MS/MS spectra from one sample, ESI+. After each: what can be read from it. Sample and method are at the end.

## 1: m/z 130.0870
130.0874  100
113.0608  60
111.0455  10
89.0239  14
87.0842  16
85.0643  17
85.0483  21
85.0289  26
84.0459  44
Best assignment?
Main product ions: 113.0608 C6H9O2+, 84.0459 C4H6NO+. The ion is C6H12NO2+. (p = 0.99). Elutes at 54 s.

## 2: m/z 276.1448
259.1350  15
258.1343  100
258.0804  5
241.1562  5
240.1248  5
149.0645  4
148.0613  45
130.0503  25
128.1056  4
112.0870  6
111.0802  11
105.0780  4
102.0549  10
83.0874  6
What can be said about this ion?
Ion C12H22NO6+, likely [M+H]+ of C12H21NO6; structure open. Class: Carboxylic acids and derivatives. (p = 0.96). Elutes at 138 s.
Possible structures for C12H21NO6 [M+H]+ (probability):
  CCCC(O)CCC(=O)NC(CCC(=O)O)C(=O)O (in silico) (8%)
  2-(3-hydroxyheptanoylamino)pentanedioic acid, CCCCC(O)CC(=O)NC(CCC(=O)O)C(=O)O (in silico) (8%)
  other (84%)

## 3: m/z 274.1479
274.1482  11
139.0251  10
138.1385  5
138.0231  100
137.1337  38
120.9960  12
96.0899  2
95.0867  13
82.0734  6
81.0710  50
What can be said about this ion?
Fragment formulas: 138.0231 C3H8NO3S+, 137.1337 C10H17+, 81.0710 C6H9+. Ion C13H24NO3S+, likely [M+H]+ of C13H23NO3S; structure open. (p = 0.98). Elutes at 202 s.
Possible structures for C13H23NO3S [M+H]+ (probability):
  CC1(C)C2CCC1(C)C(NC(=O)CS(C)(=O)=O)C2 (in silico) (14%)
  other (86%)

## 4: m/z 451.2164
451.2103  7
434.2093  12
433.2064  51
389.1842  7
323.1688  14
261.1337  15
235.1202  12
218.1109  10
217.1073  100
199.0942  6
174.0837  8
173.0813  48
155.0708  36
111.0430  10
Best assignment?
Ion C20H35O11+, likely [M+H]+ of C20H34O11; structure open. (p = 0.96). Elutes at 208 s.
Possible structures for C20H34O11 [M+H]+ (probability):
  O=C(O)CCCCC(=O)OCCOCCOC(=O)CCCCC(=O)OCCOCCO (in silico) (8%)
  O=C(CCCCC(=O)OCCOCCOC(=O)CCCCC(=O)OCCO)OCCO (in silico) (6%)
  other (86%)

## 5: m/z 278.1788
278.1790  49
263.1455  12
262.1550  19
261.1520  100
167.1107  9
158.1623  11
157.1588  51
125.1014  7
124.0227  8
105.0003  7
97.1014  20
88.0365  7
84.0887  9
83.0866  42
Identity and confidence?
Peaks explained: 261.1520 C13H25O3S+, 157.1588 C10H21O+, 83.0866 C6H11+. The ion is C13H28NO3S+. (p = 0.94). Elutes at 219 s.

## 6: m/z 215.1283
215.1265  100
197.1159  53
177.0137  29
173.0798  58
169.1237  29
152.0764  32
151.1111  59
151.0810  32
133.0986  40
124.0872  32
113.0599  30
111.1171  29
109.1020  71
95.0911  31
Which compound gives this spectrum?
The ion is C11H19O4+. (p = 0.96). Elutes at 227 s.

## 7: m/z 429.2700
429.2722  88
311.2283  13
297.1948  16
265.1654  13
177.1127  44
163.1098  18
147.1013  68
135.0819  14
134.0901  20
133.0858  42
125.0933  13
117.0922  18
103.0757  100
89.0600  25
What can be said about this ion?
The ion is C19H41O10+. (p = 0.92). Elutes at 240 s.

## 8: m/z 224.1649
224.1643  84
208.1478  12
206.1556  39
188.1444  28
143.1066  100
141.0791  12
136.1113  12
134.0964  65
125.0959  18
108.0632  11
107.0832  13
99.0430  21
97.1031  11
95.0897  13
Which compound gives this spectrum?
Fragments: 206.1556 C13H20NO+, 143.1066 C8H15O2+, 134.0964 C9H12N+. Best ion formula, uncertain: C13H22NO2+. (p = 0.82). Elutes at 242 s.

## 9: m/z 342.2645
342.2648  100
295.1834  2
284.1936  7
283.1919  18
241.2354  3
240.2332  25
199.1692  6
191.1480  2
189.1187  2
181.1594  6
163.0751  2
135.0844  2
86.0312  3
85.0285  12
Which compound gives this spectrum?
Fragments: 283.1919 C16H27O4+, 240.2332 C15H30NO+, 85.0285 C4H5O2+. [M+H]+ of CAR 12:1, C19H35NO4 (rule-based lipid annotation). Elutes at 285 s.

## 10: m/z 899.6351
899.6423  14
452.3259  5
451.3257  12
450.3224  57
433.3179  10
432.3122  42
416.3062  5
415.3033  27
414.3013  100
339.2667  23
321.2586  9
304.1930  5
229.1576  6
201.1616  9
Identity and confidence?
Fragment formulas: 450.3224 C26H44NO5+, 432.3122 C26H42NO4+, 414.3013 C26H40NO3+, 321.2586 C24H33+. The ion is C52H87N2O10+. (p = 1.00). Elutes at 286 s.

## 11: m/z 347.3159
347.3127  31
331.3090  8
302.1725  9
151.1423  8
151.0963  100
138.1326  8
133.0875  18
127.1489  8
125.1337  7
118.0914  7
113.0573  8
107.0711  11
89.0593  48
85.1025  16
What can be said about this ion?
Assigned ions: 151.0963 C6H15O4+, 127.1489 C9H19+, 125.1337 C9H17+, 107.0711 C4H11O3+, 85.1025 C6H13+. Ion C20H43O4+, likely [M+H]+ of C20H42O4; structure open. (p = 0.90). Elutes at 445 s.
Possible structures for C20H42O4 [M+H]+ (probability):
  2-[2-(2-tetradecoxyethoxy)ethoxy]ethanol, CCCCCCCCCCCCCCOCCOCCOCCO (44%)
  1-[2-[2-(2-hexoxyethoxy)ethoxy]ethoxy]octane, CCCCCCCCOCCOCCOCCOCCCCCC (4%)
  2-[2-(2-tetradecan-5-yloxyethoxy)ethoxy]ethanol, CCCCCCCCCC(CCCC)OCCOCCOCCO (4%)
  other (48%)

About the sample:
Species: Homo sapiens
MS platform: maXis
Preparation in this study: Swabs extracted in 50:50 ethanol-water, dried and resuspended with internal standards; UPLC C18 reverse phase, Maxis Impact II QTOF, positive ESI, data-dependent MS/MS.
Sample metadata: material: skin swab, armpit; method: reverse phase C18, positive ESI, Maxis Impact II; time: Week 10; clinical group: healthy
Study: Lululemon clothes study
